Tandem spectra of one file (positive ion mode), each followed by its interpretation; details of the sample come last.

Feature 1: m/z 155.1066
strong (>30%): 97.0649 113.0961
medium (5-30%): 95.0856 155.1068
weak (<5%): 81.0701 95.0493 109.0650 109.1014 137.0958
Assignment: The ion is C9H15O2+. Retention time: 489 s.
Peak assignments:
  155.1068: precursor
  113.0961: C7H13O+ loss of C2H2O
  109.1014: C8H13+ loss of CH2O2
  97.0649: C6H9O+ loss of C3H6O
  95.0856: C7H11+ loss of C2H4O2

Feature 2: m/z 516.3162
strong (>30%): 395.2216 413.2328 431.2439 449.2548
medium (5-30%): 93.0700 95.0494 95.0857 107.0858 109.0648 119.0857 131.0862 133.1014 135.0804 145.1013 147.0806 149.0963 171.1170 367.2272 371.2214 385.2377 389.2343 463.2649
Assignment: Likely formula C26H42O9 ([M+NH4]+, ion C26H46NO9+). Retention time: 508 s.
Peak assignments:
  449.2548: C25H37O7+ loss of CH9NO2
  431.2439: C25H35O6+ loss of CH11NO3
  413.2328: C25H33O5+
  385.2377: C24H33O4+
  371.2214: C23H31O4+
  367.2272: C24H31O3+
  171.1170: C13H15+
  149.0963: C10H13O+
  147.0806: C10H11O+
  145.1013: C11H13+
  135.0804: C9H11O+
  133.1014: C10H13+
  131.0862: C10H11+
  119.0857: C9H11+
  109.0648: C7H9O+
  107.0858: C8H11+
  95.0857: C7H11+
  95.0494: C6H7O+
  93.0700: C7H9+

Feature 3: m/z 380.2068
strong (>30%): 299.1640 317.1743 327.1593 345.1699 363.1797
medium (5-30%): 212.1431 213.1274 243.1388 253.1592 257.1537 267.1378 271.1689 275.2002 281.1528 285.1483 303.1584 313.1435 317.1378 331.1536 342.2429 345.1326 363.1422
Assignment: Unknown. Retention time: 422 s.

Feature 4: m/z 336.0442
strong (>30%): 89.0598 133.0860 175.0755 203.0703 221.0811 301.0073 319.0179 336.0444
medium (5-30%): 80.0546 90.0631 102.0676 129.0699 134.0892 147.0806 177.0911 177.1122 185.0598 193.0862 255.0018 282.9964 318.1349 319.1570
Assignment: Likely formula C12H15BrO5 ([M+NH4]+, ion C12H19BrNO5+). Retention time: 275 s.
Peak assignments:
  336.0444: precursor
  319.0179: C12H16BrO5+ loss of NH3
  301.0073: C12H14BrO4+ loss of H2O + NH3
  282.9964: C12H12BrO3+ loss of 2 H2O + NH3
  255.0018: C11H12BrO2+ loss of CH7NO3
  193.0862: C11H13O3+
  177.1122: C8H17O4+
  177.0911: C11H13O2+
  175.0755: C11H11O2+
  147.0806: C10H11O+
  133.0860: C6H13O3+
  129.0699: C10H9+
  89.0598: C4H9O2+

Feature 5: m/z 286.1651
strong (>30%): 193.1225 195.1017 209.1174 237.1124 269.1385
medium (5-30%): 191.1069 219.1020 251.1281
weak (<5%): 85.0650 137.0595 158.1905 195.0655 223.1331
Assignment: Likely formula C14H20O5 ([M+NH4]+, ion C14H24NO5+). Retention time: 468 s.
Peak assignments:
  269.1385: C14H21O5+ loss of NH3
  251.1281: C14H19O4+ loss of H2O + NH3
  237.1124: C13H17O4+ loss of CH7NO
  219.1020: C13H15O3+ loss of CH9NO2
  209.1174: C12H17O3+ loss of C2H7NO2
  195.1017: C11H15O3+ loss of C3H9NO2
  193.1225: C12H17O2+ loss of C2H7NO3
  191.1069: C12H15O2+ loss of C2H9NO3

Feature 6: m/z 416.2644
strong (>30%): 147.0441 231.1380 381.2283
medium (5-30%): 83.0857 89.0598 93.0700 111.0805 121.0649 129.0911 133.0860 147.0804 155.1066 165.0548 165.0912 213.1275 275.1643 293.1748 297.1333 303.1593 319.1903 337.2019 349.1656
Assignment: Likely formula C21H34O7 ([M+NH4]+, ion C21H38NO7+). Likely class: Organooxygen compounds. Retention time: 448 s.
Peak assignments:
  381.2283: C21H33O6+ loss of H2O + NH3
  337.2019: C19H29O5+ loss of C2H9NO2
  319.1903: C19H27O4+ loss of C2H11NO3
  303.1593: C18H23O4+
  213.1275: C15H17O+
  165.0912: C10H13O2+
  165.0548: C9H9O3+
  155.1066: C9H15O2+
  147.0804: C10H11O+
  147.0441: C9H7O2+
  133.0860: C6H13O3+
  129.0911: C7H13O2+
  121.0649: C8H9O+
  111.0805: C7H11O+
  93.0700: C7H9+
  89.0598: C4H9O2+
  83.0857: C6H11+

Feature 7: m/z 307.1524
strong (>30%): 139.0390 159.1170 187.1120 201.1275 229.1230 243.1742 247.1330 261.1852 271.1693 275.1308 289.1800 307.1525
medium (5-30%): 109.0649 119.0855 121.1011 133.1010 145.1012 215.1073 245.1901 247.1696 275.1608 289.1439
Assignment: The ion is C15H24NaO5+. This ion alone may not settle the call. Retention time: 515 s.
Peak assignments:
  307.1525: precursor
  247.1330: C15H19O3+ loss of H5NaO2
  229.1230: C15H17O2+ loss of H7NaO3
  215.1073: C14H15O2+ loss of CH9NaO3
  201.1275: C14H17O+
  187.1120: C13H15O+
  159.1170: C12H15+
  145.1012: C11H13+
  139.0390: C7H7O3+
  133.1010: C10H13+
  121.1011: C9H13+
  119.0855: C9H11+
  109.0649: C7H9O+

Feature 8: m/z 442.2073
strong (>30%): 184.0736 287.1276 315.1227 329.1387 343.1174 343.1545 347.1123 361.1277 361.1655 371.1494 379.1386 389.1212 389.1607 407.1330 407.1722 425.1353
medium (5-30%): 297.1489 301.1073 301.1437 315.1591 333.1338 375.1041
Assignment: Not annotated. Retention time: 284 s.

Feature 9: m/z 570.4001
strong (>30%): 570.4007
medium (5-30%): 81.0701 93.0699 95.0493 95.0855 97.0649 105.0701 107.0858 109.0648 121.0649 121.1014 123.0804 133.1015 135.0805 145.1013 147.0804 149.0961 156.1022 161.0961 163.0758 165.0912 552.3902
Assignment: Tentative composition C31H56NO8+. This ion alone may not settle the call. Retention time: 450 s.
Peak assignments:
  570.4007: precursor
  552.3902: C31H54NO7+ loss of H2O
  165.0912: C10H13O2+
  163.0758: C10H11O2+
  161.0961: C11H13O+
  156.1022: C8H14NO2+
  149.0961: C10H13O+
  147.0804: C10H11O+
  145.1013: C11H13+
  135.0805: C9H11O+
  133.1015: C10H13+
  123.0804: C8H11O+
  121.1014: C9H13+
  121.0649: C8H9O+
  109.0648: C7H9O+
  107.0858: C8H11+
  105.0701: C8H9+
  97.0649: C6H9O+
  95.0855: C7H11+
  95.0493: C6H7O+
  93.0699: C7H9+
  81.0701: C6H9+

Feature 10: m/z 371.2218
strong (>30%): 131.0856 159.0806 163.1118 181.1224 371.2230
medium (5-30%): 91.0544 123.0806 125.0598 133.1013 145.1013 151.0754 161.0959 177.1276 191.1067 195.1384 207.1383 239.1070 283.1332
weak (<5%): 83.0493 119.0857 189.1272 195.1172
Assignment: The ion is C23H31O4+. Retention time: 494 s.
Peak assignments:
  371.2230: precursor
  283.1332: C18H19O3+ loss of C5H12O
  239.1070: C16H15O2+
  207.1383: C13H19O2+
  195.1384: C12H19O2+
  195.1172: C15H15+
  191.1067: C12H15O2+
  189.1272: C13H17O+
  181.1224: C11H17O2+
  177.1276: C12H17O+
  163.1118: C11H15O+
  161.0959: C11H13O+
  159.0806: C11H11O+
  151.0754: C9H11O2+
  145.1013: C11H13+
  133.1013: C10H13+
  131.0856: C10H11+
  125.0598: C7H9O2+
  123.0806: C8H11O+
  119.0857: C9H11+
  91.0544: C7H7+
  83.0493: C5H7O+

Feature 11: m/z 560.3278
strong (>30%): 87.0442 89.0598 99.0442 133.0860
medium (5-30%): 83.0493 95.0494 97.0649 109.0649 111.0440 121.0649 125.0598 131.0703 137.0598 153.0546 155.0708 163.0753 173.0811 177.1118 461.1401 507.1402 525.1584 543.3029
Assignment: Likely formula C24H46O13 ([M+NH4]+, ion C24H50NO13+). Retention time: 246 s.
Peak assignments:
  543.3029: C24H47O13+ loss of NH3
  177.1118: C8H17O4+
  173.0811: C8H13O4+
  163.0753: C10H11O2+
  155.0708: C8H11O3+
  153.0546: C8H9O3+
  137.0598: C8H9O2+
  133.0860: C6H13O3+
  131.0703: C6H11O3+
  125.0598: C7H9O2+
  121.0649: C8H9O+
  111.0440: C6H7O2+
  109.0649: C7H9O+
  99.0442: C5H7O2+
  97.0649: C6H9O+
  95.0494: C6H7O+
  89.0598: C4H9O2+
  87.0442: C4H7O2+
  83.0493: C5H7O+

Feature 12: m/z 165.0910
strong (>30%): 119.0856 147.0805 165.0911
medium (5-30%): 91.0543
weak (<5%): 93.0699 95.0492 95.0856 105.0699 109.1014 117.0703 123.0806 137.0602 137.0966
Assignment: The ion is C10H13O2+. Retention time: 481 s.
Peak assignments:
  165.0911: precursor
  147.0805: C10H11O+ loss of H2O
  119.0856: C9H11+ loss of CH2O2
  109.1014: C8H13+ loss of C2O2
  91.0543: C7H7+ loss of C3H6O2

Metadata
Source given for the study: Ocean Environmental Samples
MS platform: Q Exactive
Sample metadata: method: Q Exactive LC-MS
Title: 220420 PlumesBlooms EnvMetabOrbi
Keywords: Ocean
